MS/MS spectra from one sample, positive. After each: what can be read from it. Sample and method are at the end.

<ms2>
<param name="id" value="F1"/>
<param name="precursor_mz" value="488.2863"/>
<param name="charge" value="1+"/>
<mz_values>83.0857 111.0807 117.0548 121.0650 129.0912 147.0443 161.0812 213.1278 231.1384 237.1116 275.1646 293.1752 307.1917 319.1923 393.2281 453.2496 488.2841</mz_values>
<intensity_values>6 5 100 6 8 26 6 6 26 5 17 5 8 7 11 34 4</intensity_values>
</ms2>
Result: Likely formula C24H38O9 ([M+NH4]+, ion C24H42NO9+). (p = 0.90). tR 8.7 min.
Peak formulas, by exact mass: 488.2841 = C24H42NO9+ (precursor) | 453.2496 = C24H37O8+ (H2O + NH3 lost) | 393.2281 = C22H33O6+ (C2H9NO3 lost) | 307.1917 = C18H27O4+ | 293.1752 = C17H25O4+ | 237.1116 = C13H17O4+ | 231.1384 = C15H19O2+ | 213.1278 = C15H17O+ | 161.0812 = C7H13O4+ | 147.0443 = C9H7O2+ | 129.0912 = C7H13O2+ | 121.0650 = C8H9O+ | 117.0548 = C5H9O3+ | 111.0807 = C7H11O+ | 83.0857 = C6H11+

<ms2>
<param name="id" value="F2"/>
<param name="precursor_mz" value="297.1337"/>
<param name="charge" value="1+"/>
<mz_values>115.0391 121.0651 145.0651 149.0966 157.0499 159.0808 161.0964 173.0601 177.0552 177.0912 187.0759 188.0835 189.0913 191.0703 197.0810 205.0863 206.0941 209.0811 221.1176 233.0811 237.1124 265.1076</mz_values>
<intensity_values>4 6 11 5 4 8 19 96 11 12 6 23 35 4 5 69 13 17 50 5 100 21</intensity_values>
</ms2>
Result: Likely formula C15H20O6 ([M+H]+, ion C15H21O6+). (p = 0.90). tR 8.7 min.
Peak formulas, by exact mass: 265.1076 = C14H17O5+ (CH4O lost) | 237.1124 = C13H17O4+ (C2H4O2 lost) | 233.0811 = C13H13O4+ (C2H8O2 lost) | 221.1176 = C13H17O3+ (C2H4O3 lost) | 209.0811 = C11H13O4+ (C4H8O2 lost) | 206.0941 = C12H14O3+• | 205.0863 = C12H13O3+ (C3H8O3 lost) | 197.0810 = C10H13O4+ | 191.0703 = C11H11O3+ | 189.0913 = C12H13O2+ | 188.0835 = C12H12O2+• | 187.0759 = C12H11O2+ | 177.0912 = C11H13O2+ | 177.0552 = C10H9O3+ | 161.0964 = C11H13O+ | 159.0808 = C11H11O+ | 157.0499 = C7H9O4+ | 149.0966 = C10H13O+ | 145.0651 = C10H9O+ | 121.0651 = C8H9O+ | 115.0391 = C5H7O3+

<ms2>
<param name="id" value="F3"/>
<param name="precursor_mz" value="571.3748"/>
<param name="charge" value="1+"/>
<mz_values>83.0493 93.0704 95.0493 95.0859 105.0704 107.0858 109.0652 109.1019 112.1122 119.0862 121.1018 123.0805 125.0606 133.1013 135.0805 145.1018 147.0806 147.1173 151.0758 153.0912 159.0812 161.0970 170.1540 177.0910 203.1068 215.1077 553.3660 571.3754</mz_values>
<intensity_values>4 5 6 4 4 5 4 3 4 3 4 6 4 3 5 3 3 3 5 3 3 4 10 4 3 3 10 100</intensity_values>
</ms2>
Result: Ion formula probably C33H51N2O6+. (p = 0.81). tR 8.6 min.
Peak formulas, by exact mass: 571.3754 = C33H51N2O6+ (precursor) | 553.3660 = C33H49N2O5+ (H2O lost) | 215.1077 = C14H15O2+ | 203.1068 = C13H15O2+ | 177.0910 = C11H13O2+ | 170.1540 = C10H20NO+ | 161.0970 = C11H13O+ | 159.0812 = C11H11O+ | 153.0912 = C9H13O2+ | 151.0758 = C9H11O2+ | 147.1173 = C11H15+ | 147.0806 = C10H11O+ | 145.1018 = C11H13+ | 135.0805 = C9H11O+ | 133.1013 = C10H13+ | 125.0606 = C7H9O2+ | 123.0805 = C8H11O+ | 121.1018 = C9H13+ | 119.0862 = C9H11+ | 112.1122 = C7H14N+ | 109.1019 = C8H13+ | 109.0652 = C7H9O+ | 107.0858 = C8H11+ | 105.0704 = C8H9+ | 95.0859 = C7H11+ | 95.0493 = C6H7O+ | 93.0704 = C7H9+ | 83.0493 = C5H7O+

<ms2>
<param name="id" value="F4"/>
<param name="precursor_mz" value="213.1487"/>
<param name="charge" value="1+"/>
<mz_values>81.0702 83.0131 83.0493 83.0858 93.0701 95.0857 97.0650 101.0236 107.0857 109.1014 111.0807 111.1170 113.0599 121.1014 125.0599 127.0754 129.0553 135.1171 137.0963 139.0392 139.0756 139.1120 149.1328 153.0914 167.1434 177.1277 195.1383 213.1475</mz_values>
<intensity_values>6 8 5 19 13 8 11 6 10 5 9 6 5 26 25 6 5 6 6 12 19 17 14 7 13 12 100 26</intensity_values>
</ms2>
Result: Likely formula C12H20O3 ([M+H]+, ion C12H21O3+). (p = 0.95). tR 8.6 min.
Peak formulas, by exact mass: 213.1475 = C12H21O3+ (precursor) | 195.1383 = C12H19O2+ (H2O lost) | 177.1277 = C12H17O+ (2 H2O lost) | 167.1434 = C11H19O+ (CH2O2 lost) | 153.0914 = C9H13O2+ (C3H8O lost) | 149.1328 = C11H17+ (CH2O2 + H2O lost) | 139.1120 = C9H15O+ (C3H6O2 lost) | 139.0756 = C8H11O2+ (C4H10O lost) | 137.0963 = C9H13O+ (C3H8O2 lost) | 135.1171 = C10H15+ (C2H6O3 lost) | 129.0553 = C6H9O3+ (C6H12 lost) | 127.0754 = C7H11O2+ (C5H10O lost) | 125.0599 = C7H9O2+ (C5H12O lost) | 121.1014 = C9H13+ (C3H8O3 lost) | 113.0599 = C6H9O2+ | 111.1170 = C8H15+ | 111.0807 = C7H11O+ | 109.1014 = C8H13+ | 107.0857 = C8H11+ | 101.0236 = C4H5O3+ | 97.0650 = C6H9O+ | 95.0857 = C7H11+ | 93.0701 = C7H9+ | 83.0858 = C6H11+ | 83.0493 = C5H7O+ | 83.0131 = C4H3O2+ | 81.0702 = C6H9+

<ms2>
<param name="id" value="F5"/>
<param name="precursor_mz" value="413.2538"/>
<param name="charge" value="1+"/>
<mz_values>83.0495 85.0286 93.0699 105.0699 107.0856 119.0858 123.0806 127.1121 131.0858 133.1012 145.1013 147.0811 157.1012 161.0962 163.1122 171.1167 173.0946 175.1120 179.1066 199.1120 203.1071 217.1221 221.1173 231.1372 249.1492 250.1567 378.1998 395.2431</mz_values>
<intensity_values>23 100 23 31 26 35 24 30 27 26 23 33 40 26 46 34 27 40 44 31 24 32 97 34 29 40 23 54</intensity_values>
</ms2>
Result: The ion is C22H37O7+. (p = 0.99). tR 8.6 min.
Peak formulas, by exact mass: 395.2431 = C22H35O6+ (H2O lost) | 250.1567 = C15H22O3+• | 249.1492 = C15H21O3+ | 221.1173 = C13H17O3+ | 217.1221 = C14H17O2+ | 203.1071 = C13H15O2+ | 199.1120 = C14H15O+ | 179.1066 = C11H15O2+ | 175.1120 = C12H15O+ | 171.1167 = C13H15+ | 163.1122 = C11H15O+ | 161.0962 = C11H13O+ | 157.1012 = C12H13+ | 147.0811 = C10H11O+ | 145.1013 = C11H13+ | 133.1012 = C10H13+ | 131.0858 = C10H11+ | 127.1121 = C8H15O+ | 123.0806 = C8H11O+ | 119.0858 = C9H11+ | 107.0856 = C8H11+ | 105.0699 = C8H9+ | 93.0699 = C7H9+ | 85.0286 = C4H5O2+ | 83.0495 = C5H7O+

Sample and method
Source given for the study: Ocean Environmental Samples
MS platform: Q Exactive
Study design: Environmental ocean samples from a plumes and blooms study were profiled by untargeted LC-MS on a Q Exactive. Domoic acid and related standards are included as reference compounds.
Method: Q Exactive LC-MS
Title: 220420 PlumesBlooms EnvMetabOrbi
